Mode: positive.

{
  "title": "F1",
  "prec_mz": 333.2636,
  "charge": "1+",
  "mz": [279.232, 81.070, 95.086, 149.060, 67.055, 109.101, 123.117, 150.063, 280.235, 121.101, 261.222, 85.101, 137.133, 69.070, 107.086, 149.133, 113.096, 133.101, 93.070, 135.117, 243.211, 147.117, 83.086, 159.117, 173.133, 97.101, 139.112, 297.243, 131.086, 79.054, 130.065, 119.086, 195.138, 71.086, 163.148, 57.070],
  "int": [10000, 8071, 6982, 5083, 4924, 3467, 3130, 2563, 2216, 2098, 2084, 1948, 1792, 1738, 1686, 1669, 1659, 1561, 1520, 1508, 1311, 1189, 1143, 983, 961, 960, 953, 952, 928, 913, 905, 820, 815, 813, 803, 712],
  "annotation": ["C18H31O2+ (loss of 3 H2O)", "C6H9+", "C7H11+", "", "C5H7+", "C8H13+", "C9H15+", "", "", "", "C18H29O+ (loss of H8O4)", "C6H13+", "C10H17+ (loss of C8H20O5)", "C5H9+", "C8H11+", "C11H17+ (loss of C7H20O5)", "C7H13O+", "C10H13+", "C7H9+", "C10H15+ (loss of C8H22O5)", "C18H27+ (loss of H10O5)", "C11H15+ (loss of C7H22O5)", "C6H11+", "C12H15+ (loss of C6H22O5)", "C13H17+ (loss of C5H20O5)", "C7H13+", "C9H15O+ (loss of C9H22O4)", "C18H33O3+ (loss of 2 H2O)", "C10H11+", "C6H7+", "", "C9H11+", "", "C5H11+", "C12H19+ (loss of C6H18O5)", "C4H9+"]
}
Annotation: C18H37O5+; most likely C18H36O5 as [M+H]+. No structure assigned. Class: Fatty Acyls. (p = 0.97). RT 231 s.
Chance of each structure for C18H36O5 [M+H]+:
5% CCCCCC(O)C(O)CC(O)CCCCCCCCC(=O)O (in silico)
4% 9,10,13-trihydroxystearic acid, CCCCCC(O)CCC(O)C(O)CCCCCCCC(=O)O
3% 9,12,13-trihydroxyoctadecanoic acid, CCCCCC(O)C(O)CCC(O)CCCCCCCC(=O)O (in silico)
88% other

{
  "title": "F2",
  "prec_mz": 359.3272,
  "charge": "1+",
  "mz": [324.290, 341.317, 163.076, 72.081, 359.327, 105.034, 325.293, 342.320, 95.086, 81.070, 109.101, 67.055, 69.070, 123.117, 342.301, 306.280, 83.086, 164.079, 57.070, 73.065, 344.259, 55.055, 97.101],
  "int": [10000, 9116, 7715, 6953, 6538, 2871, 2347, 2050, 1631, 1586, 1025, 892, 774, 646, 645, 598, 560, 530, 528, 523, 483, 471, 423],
  "annotation": ["C20H38NO2+ (loss of H2O + NH3)", "C20H41N2O2+ (loss of H2O)", "", "C4H10N+", "C20H43N2O3+ (precursor)", "C7H5O+", "", "", "C7H11+", "C6H9+", "C8H13+", "C5H7+", "C5H9+", "C9H15+", "C20H40NO3+ (loss of NH3)", "C20H36NO+ (loss of 2 H2O + NH3)", "C6H11+", "", "C4H9+", "C4H9O+", "", "C4H7+", "C7H13+"]
}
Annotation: C20H43N2O3+; most likely C20H42N2O3 as [M+H]+. No structure assigned. (p = 0.84). RT 233 s.
Chance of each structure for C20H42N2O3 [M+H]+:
6% NCCCCNC(=O)CCCCCCCCC(O)CCCCCCO (in silico)
5% NCCCCNC(=O)CCCCCCCC(O)CCCCCCCO (in silico)
89% other

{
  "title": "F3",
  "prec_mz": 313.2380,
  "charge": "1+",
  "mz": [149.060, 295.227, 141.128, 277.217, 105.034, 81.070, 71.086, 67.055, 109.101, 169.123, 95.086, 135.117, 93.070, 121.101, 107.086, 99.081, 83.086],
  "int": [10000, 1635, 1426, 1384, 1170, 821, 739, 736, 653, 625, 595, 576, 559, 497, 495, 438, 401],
  "annotation": ["C9H9O2+ (loss of C9H24O2)", "C18H31O3+ (loss of H2O)", "C9H17O+ (loss of C9H16O3)", "C18H29O2+ (loss of 2 H2O)", "C7H5O+", "C6H9+", "C5H11+", "C5H7+", "C8H13+", "C10H17O2+ (loss of C8H16O2)", "C7H11+", "C10H15+ (loss of C8H18O4)", "C7H9+", "", "C8H11+", "C6H11O+", "C6H11+"]
}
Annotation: C18H33O4+; most likely C18H32O4 as [M+H]+. No structure assigned. (p = 0.76). RT 241 s.

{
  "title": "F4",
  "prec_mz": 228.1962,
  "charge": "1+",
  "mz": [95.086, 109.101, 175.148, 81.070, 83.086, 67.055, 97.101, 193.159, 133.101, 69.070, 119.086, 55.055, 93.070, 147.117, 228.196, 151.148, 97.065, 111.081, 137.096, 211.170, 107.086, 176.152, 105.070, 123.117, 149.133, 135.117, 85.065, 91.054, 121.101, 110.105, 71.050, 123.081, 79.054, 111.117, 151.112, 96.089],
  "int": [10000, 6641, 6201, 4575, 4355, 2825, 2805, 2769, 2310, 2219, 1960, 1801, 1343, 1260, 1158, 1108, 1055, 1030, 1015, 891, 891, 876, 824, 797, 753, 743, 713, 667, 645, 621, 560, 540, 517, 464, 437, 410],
  "annotation": ["C7H11+ (loss of C6H15NO2)", "C8H13+ (loss of C5H13NO2)", "C13H19+ (loss of 2 H2O + NH3)", "C6H9+ (loss of C7H17NO2)", "C6H11+ (loss of C7H15NO2)", "C5H7+ (loss of C8H19NO2)", "C7H13+ (loss of C6H13NO2)", "C13H21O+ (loss of H2O + NH3)", "C10H13+ (loss of C3H13NO2)", "C5H9+ (loss of C8H17NO2)", "C9H11+ (loss of C4H15NO2)", "C4H7+ (loss of C9H19NO2)", "C7H9+ (loss of C6H17NO2)", "C11H15+ (loss of C2H11NO2)", "C13H26NO2+ (precursor)", "C11H19+ (loss of C2H7NO2)", "C6H9O+ (loss of C7H17NO)", "C7H11O+ (loss of C6H15NO)", "", "C13H23O2+ (loss of NH3)", "C8H11+ (loss of C5H15NO2)", "", "C8H9+ (loss of C5H17NO2)", "C9H15+ (loss of C4H11NO2)", "C11H17+ (loss of C2H9NO2)", "C10H15+ (loss of C3H11NO2)", "C5H9O+ (loss of C8H17NO)", "C7H7+ (loss of C6H19NO2)", "", "", "C4H7O+ (loss of C9H19NO)", "C8H11O+ (loss of C5H15NO)", "C6H7+ (loss of C7H19NO2)", "C8H15+ (loss of C5H11NO2)", "C10H15O+ (loss of C3H11NO)", ""]
}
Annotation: Ion formula C13H26NO2+; adduct and structure open. Class: Fatty Acyls. (p = 1.00). RT 235 s.

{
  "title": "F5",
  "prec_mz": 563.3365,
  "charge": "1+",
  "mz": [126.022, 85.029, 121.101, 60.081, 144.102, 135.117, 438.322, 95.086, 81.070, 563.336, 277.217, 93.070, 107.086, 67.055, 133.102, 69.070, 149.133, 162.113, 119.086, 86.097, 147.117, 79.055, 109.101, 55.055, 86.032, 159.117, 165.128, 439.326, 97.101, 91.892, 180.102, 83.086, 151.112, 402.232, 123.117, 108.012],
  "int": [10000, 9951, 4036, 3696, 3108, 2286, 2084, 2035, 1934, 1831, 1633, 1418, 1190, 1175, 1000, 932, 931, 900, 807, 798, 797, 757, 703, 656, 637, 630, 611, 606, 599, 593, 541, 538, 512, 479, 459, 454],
  "annotation": ["C2H8NO3S+", "C4H5O2+", "", "C3H10N+", "C7H14NO2+", "C10H15+", "C25H44NO5+ (loss of C2H7NO3S)", "C7H11+", "C6H9+", "C27H51N2O8S+ (precursor)", "C18H29O2+", "C7H9+", "C8H11+", "C5H7+", "C10H13+", "C5H9+", "C11H17+", "C7H16NO3+", "C9H11+", "C5H12N+", "C11H15+", "C6H7+", "C8H13+", "C4H7+", "", "C12H15+", "C11H17O+", "", "C7H13+", "", "C10H14NO2+", "C6H11+", "C10H15O+", "C20H36NO5S+ (loss of C7H15NO3)", "C9H15+", "C2H6NO2S+"]
}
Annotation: C27H51N2O8S+; most likely C27H50N2O8S as [M+H]+. No structure assigned. (p = 0.94). RT 230 s.
Chance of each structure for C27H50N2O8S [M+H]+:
19% C[N+](C)(C)CC(CC(=O)[O-])OC(=O)CCCCCCCC=CCCCCCCCC(=O)NCCS(=O)(=O)O (in silico)
81% other

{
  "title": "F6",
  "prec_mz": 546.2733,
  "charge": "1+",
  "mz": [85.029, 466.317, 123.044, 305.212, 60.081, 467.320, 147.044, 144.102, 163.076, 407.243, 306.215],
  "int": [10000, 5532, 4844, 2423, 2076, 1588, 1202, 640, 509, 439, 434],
  "annotation": ["C4H5O2+", "C26H44NO6+ (loss of SO3)", "C7H7O2+", "C19H29O3+", "C3H10N+", "", "C9H7O2+", "C7H14NO2+", "C10H11O2+", "C23H35O6+ (loss of C3H9NO3S)", ""]
}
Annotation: C26H44NO9S+; most likely C26H43NO9S as [M+H]+. No structure assigned. (p = 0.94). RT 237 s.
Chance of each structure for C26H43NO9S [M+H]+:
22% C[N+](C)(C)CC(CC(=O)[O-])OC(=O)CCCCCCCCCCCCc1cc(O)cc(OS(=O)(=O)O)c1 (in silico)
78% other

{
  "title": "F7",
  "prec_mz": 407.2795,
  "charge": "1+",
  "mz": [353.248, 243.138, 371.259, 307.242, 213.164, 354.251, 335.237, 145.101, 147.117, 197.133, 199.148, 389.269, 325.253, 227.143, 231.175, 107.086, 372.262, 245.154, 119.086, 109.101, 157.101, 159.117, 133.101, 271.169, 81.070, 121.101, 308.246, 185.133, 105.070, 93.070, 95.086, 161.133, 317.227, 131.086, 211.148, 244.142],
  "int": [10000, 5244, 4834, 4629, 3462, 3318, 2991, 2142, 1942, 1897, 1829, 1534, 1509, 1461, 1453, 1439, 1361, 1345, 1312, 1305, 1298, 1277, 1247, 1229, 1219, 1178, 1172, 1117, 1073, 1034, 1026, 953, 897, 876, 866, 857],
  "annotation": ["C24H33O2+ (loss of 3 H2O)", "", "C24H35O3+ (loss of 2 H2O)", "C23H31+ (loss of CH8O5)", "C16H21+ (loss of C8H18O5)", "", "C24H31O+ (loss of H8O4)", "C11H13+", "C11H15+", "C15H17+", "C15H19+", "C24H37O4+ (loss of H2O)", "C23H33O+ (loss of CH6O4)", "", "C16H23O+ (loss of C8H16O4)", "C8H11+", "", "C16H21O2+ (loss of C8H18O3)", "C9H11+", "C8H13+", "C12H13+", "C12H15+", "C10H13+", "", "C6H9+", "", "", "C14H17+", "C8H9+", "C7H9+", "C7H11+", "C12H17+", "C24H29+ (loss of H10O5)", "C10H11+", "C16H19+ (loss of C8H20O5)", ""]
}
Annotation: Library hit: 3-alpha-7-beta-12-keto; C24H38O5; [M+H]+; CC(CCC(=O)O)C1CCC2C3C(O)CC4CC(O)CCC4(C)C3CC(=O)C12C. Class: Lipids and lipid-like molecules / Steroids and steroid derivatives. RT 232 s.

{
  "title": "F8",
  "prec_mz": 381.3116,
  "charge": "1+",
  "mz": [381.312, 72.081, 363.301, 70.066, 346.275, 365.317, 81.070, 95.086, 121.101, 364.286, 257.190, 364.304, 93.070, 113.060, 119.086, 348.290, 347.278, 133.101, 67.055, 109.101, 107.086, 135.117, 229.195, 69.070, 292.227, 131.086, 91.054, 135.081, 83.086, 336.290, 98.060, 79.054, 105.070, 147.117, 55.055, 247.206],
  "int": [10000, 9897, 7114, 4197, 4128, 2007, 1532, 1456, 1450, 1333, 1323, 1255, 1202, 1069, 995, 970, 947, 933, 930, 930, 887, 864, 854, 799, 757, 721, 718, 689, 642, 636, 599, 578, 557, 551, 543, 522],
  "annotation": ["C22H41N2O3+ (precursor)", "C4H10N+", "C22H39N2O2+ (loss of H2O)", "C4H8N+", "C22H36NO2+ (loss of H2O + NH3)", "", "C6H9+", "C7H11+", "", "C22H38NO3+ (loss of NH3)", "", "", "C7H9+", "C6H9O2+", "C9H11+", "", "", "C10H13+", "C5H7+", "C8H13+", "C8H11+", "C10H15+", "", "C5H9+", "C18H30NO2+ (loss of C4H11NO)", "C10H11+", "C7H7+", "C9H11O+", "C6H11+", "C21H38NO2+ (loss of CH3NO)", "C5H8NO+", "C6H7+", "C8H9+", "C11H15+", "C4H7+", "C17H27O+ (loss of C5H14N2O2)"]
}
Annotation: C22H41N2O3+; most likely C22H40N2O3 as [M+H]+. No structure assigned. (p = 0.87). RT 236 s.
Chance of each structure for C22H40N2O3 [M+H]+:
10% CCCCCC(O)C=CC1CCC(=O)C1CCCCC(=O)NCCCCN (in silico)
90% other

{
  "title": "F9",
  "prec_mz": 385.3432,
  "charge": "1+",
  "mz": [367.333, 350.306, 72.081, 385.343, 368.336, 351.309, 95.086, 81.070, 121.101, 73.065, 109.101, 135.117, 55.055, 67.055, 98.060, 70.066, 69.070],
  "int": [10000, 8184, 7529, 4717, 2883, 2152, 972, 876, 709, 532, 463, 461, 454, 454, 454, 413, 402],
  "annotation": ["C22H43N2O2+ (loss of H2O)", "C22H40NO2+ (loss of H2O + NH3)", "C4H10N+", "C22H45N2O3+ (precursor)", "", "", "C7H11+", "C6H9+", "", "C4H9O+", "C8H13+", "C10H15+", "C4H7+", "C5H7+", "C5H8NO+", "C4H8N+", "C5H9+"]
}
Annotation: C22H45N2O3+; most likely C22H44N2O3 as [M+H]+. No structure assigned. (p = 0.98). RT 241 s.

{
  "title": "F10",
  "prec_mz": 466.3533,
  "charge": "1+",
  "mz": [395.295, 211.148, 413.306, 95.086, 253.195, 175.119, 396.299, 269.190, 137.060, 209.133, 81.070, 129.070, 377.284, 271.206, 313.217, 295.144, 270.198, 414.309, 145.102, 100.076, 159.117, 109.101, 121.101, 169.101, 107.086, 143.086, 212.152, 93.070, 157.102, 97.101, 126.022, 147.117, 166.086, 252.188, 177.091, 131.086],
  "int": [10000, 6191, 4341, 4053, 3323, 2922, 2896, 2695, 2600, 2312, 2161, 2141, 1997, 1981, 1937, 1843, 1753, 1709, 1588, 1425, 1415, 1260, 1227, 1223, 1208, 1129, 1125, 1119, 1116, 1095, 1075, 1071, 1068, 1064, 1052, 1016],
  "annotation": ["C27H39O2+ (loss of H9NO3)", "C16H19+", "C27H41O3+ (loss of 2 H2O + NH3)", "C7H11+", "C19H25+", "", "", "", "C8H9O2+", "C16H17+", "C6H9+", "C10H9+", "C27H37O+ (loss of H11NO4)", "", "", "", "", "", "C11H13+", "", "C12H15+", "C8H13+", "", "C13H13+", "C8H11+", "C11H11+", "", "C7H9+", "C12H13+", "C7H13+", "", "C11H15+", "C9H12NO2+", "C19H24+•", "C11H13O2+", "C10H11+"]
}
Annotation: C27H48NO5+; most likely C27H44O5 as [M+NH4]+. No structure assigned. Class: Steroids and steroid derivatives. (p = 0.96). RT 241 s.
Chance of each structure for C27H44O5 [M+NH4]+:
9% 7beta,12alpha-Dihydroxy-3-oxo-5beta-cholestan-26-oic acid, CC(CCCC(C)C1CCC2C3C(O)CC4CC(=O)CCC4(C)C3CC(O)C12C)C(=O)O
4% CC(C)CC1(O)CC(C)C2C1C(=O)C1C3C(O)C(O)C4CC(O)CCC4(C)C3CCC12C
87% other

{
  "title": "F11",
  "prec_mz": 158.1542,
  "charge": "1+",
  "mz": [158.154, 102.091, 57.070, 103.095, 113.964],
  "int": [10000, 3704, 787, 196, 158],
  "annotation": ["C9H20NO+ (precursor)", "C5H12NO+ (loss of C4H8)", "C4H9+ (loss of C5H11NO)", "", ""]
}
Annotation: C9H20NO+; most likely C9H19NO as [M+H]+. No structure assigned. (p = 0.98). RT 237 s.

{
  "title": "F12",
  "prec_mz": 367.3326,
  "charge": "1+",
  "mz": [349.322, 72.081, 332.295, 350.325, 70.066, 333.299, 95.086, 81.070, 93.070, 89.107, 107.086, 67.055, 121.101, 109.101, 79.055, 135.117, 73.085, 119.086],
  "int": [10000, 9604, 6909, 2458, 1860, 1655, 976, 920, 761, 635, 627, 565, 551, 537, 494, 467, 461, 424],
  "annotation": ["C22H41N2O+ (loss of H2O)", "C4H10N+", "C22H38NO+ (loss of H2O + NH3)", "", "C4H8N+", "", "C7H11+", "C6H9+", "C7H9+", "C4H13N2+", "C8H11+", "C5H7+", "", "C8H13+", "C6H7+", "C10H15+", "", "C9H11+"]
}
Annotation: Ion formula C22H43N2O2+; adduct and structure open. (p = 0.99). RT 238 s.

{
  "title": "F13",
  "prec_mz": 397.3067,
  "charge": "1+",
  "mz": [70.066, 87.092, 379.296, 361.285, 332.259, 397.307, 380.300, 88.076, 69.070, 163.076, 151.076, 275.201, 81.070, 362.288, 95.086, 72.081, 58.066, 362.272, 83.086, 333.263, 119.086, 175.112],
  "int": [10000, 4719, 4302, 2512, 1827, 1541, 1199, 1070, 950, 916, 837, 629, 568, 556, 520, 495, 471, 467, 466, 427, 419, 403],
  "annotation": ["C4H8N+", "C4H11N2+", "C22H39N2O3+ (loss of H2O)", "C22H37N2O2+ (loss of 2 H2O)", "C21H34NO2+ (loss of CH7NO2)", "C22H41N2O4+ (precursor)", "", "C4H10NO+", "C5H9+", "C10H11O2+", "C9H11O2+", "", "C6H9+", "", "C7H11+", "C4H10N+", "C3H8N+", "", "C6H11+", "", "C9H11+", "C12H15O+"]
}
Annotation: Ion formula probably C22H41N2O4+. (p = 0.73). RT 233 s.

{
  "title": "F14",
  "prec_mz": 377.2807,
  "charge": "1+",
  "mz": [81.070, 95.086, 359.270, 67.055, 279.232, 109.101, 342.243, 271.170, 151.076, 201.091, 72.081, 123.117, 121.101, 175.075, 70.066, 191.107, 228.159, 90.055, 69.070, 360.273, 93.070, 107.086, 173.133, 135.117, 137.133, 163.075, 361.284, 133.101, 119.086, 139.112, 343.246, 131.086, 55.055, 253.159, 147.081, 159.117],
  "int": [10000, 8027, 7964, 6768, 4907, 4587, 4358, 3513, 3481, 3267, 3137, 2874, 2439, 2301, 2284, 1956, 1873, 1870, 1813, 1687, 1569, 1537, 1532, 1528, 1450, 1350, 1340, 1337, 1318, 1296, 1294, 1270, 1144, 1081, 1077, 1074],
  "annotation": ["C6H9+", "C7H11+", "C22H35N2O2+ (loss of H2O)", "C5H7+", "C18H31O2+ (loss of C4H6N2O)", "C8H13+", "C22H32NO2+ (loss of H2O + NH3)", "", "C9H11O2+", "C13H13O2+ (loss of C9H24N2O)", "C4H10N+", "C9H15+", "", "C11H11O2+", "C4H8N+", "C12H15O2+ (loss of C10H22N2O)", "C12H22NO3+ (loss of C10H15N)", "C3H8NO2+", "C5H9+", "", "C7H9+", "C8H11+", "C13H17+", "C10H15+", "C10H17+", "C10H11O2+", "", "C10H13+", "C9H11+", "C9H15O+", "", "C10H11+", "C4H7+", "", "C10H11O+", "C12H15+"]
}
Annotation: Ion formula probably C22H37N2O3+. (p = 0.87). RT 238 s.

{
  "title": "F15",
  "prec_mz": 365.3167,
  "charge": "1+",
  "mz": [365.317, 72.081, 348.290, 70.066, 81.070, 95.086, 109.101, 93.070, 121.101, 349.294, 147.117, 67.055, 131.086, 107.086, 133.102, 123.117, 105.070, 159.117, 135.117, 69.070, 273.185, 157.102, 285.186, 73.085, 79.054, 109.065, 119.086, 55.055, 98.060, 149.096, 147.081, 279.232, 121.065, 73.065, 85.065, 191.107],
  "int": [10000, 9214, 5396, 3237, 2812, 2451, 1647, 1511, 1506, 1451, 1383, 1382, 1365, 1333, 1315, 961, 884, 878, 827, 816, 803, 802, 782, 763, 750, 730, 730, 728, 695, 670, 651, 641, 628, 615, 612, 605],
  "annotation": ["C22H41N2O2+ (precursor)", "C4H10N+", "C22H38NO2+ (loss of NH3)", "C4H8N+", "C6H9+", "C7H11+", "C8H13+", "C7H9+", "", "", "C11H15+", "C5H7+", "C10H11+", "C8H11+", "C10H13+", "C9H15+", "C8H9+", "C12H15+", "C10H15+", "C5H9+", "", "C12H13+", "", "", "C6H7+", "C7H9O+", "C9H11+", "C4H7+", "C5H8NO+", "C10H13O+", "C10H11O+", "C18H31O2+ (loss of C4H10N2)", "C8H9O+", "C4H9O+", "C5H9O+", "C12H15O2+ (loss of C10H26N2)"]
}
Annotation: Ion formula C22H41N2O2+; adduct and structure open. (p = 0.99). RT 230 s.

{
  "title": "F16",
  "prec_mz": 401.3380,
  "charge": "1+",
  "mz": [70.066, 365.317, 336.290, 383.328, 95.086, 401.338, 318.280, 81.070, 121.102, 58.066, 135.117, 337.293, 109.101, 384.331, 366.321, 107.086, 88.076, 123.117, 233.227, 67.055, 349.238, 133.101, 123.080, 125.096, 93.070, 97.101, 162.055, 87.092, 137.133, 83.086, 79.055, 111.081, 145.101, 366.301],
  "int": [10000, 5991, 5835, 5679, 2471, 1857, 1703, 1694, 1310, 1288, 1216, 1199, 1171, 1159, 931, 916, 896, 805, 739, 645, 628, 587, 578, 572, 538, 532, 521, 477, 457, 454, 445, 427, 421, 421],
  "annotation": ["C4H8N+", "C22H41N2O2+ (loss of 2 H2O)", "C21H38NO2+ (loss of CH7NO2)", "C22H43N2O3+ (loss of H2O)", "C7H11+", "C22H45N2O4+ (precursor)", "C21H36NO+ (loss of CH9NO3)", "C6H9+", "", "C3H8N+", "C10H15+", "", "C8H13+", "", "", "C8H11+", "C4H10NO+", "C9H15+", "", "C5H7+", "", "C10H13+", "C8H11O+", "C8H13O+", "C7H9+", "C7H13+", "", "C4H11N2+", "C10H17+", "C6H11+", "C6H7+", "C7H11O+", "C11H13+", "C22H40NO3+ (loss of H2O + NH3)"]
}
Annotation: C22H45N2O4+; most likely C22H44N2O4 as [M+H]+. No structure assigned. (p = 0.95). RT 238 s.

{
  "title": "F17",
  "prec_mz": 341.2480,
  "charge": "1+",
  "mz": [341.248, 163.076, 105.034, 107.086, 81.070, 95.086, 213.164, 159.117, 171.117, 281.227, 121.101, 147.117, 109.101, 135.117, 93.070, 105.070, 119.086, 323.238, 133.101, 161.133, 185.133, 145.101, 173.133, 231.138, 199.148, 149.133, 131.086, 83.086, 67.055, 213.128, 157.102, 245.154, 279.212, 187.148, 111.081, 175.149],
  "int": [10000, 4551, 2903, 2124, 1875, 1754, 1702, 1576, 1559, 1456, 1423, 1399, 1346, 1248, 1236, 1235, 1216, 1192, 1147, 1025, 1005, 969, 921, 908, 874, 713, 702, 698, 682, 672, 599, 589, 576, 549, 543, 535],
  "annotation": ["C23H33O2+ (precursor)", "C10H11O2+ (loss of C13H22)", "C7H5O+", "C8H11+", "C6H9+", "C7H11+", "C16H21+ (loss of C7H12O2)", "C12H15+ (loss of C11H18O2)", "C13H15+ (loss of C10H18O2)", "C21H29+ (loss of C2H4O2)", "", "C11H15+ (loss of C12H18O2)", "C8H13+", "C10H15+", "C7H9+", "C8H9+", "C9H11+", "C23H31O+ (loss of H2O)", "C10H13+", "C12H17+ (loss of C11H16O2)", "C14H17+ (loss of C9H16O2)", "C11H13+ (loss of C12H20O2)", "C13H17+ (loss of C10H16O2)", "C15H19O2+ (loss of C8H14)", "C15H19+ (loss of C8H14O2)", "C11H17+ (loss of C12H16O2)", "C10H11+", "C6H11+", "C5H7+", "C15H17O+ (loss of C8H16O)", "C12H13+ (loss of C11H20O2)", "C16H21O2+ (loss of C7H12)", "C21H27+ (loss of C2H6O2)", "C14H19+ (loss of C9H14O2)", "C7H11O+", "C13H19+ (loss of C10H14O2)"]
}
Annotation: Ion formula C23H33O2+; adduct and structure open. Class: Steroids and steroid derivatives. (p = 1.00). RT 230 s.
Chance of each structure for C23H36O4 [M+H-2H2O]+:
29% Nor-3k, 7a-COOH, CC(CC(=O)O)C1CCC2C3C(O)CC4CC(=O)CCC4(C)C3CCC12C
5% CC(CC(=O)O)C1CCC2C3C=CC4CC(O)CCC4(C)C3CC(O)C12C
66% other

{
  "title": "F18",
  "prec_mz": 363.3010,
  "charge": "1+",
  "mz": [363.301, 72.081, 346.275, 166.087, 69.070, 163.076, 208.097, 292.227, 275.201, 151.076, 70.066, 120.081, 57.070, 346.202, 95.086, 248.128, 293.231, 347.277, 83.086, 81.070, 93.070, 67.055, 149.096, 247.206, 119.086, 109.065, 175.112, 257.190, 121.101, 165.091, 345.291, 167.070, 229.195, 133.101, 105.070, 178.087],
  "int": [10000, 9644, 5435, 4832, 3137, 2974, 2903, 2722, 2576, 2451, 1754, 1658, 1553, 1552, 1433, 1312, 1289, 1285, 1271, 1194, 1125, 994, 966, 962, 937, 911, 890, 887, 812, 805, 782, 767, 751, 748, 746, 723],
  "annotation": ["C22H39N2O2+ (precursor)", "C4H10N+", "C22H36NO2+ (loss of NH3)", "C9H12NO2+ (loss of C13H27N)", "C5H9+", "C10H11O2+", "", "C18H30NO2+ (loss of C4H9N)", "C18H27O2+ (loss of C4H12N2)", "C9H11O2+", "C4H8N+", "C8H10N+", "C4H9+", "", "C7H11+", "", "", "", "C6H11+", "C6H9+", "C7H9+", "C5H7+", "C10H13O+", "C17H27O+ (loss of C5H12N2O)", "C9H11+", "C7H9O+", "C12H15O+ (loss of C10H24N2O)", "", "", "C10H13O2+ (loss of C12H26N2)", "C22H37N2O+ (loss of H2O)", "", "C17H25+ (loss of C5H14N2O2)", "C10H13+", "C8H9+", "C10H12NO2+ (loss of C12H27N)"]
}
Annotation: Ion formula probably C22H39N2O2+. (p = 0.74). RT 239 s.

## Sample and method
Organism or sample type: Mus musculus
Acquired on: Q Exactive
Sample: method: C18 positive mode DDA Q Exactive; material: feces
Study: Maternal Infant Mouse Antibiotics
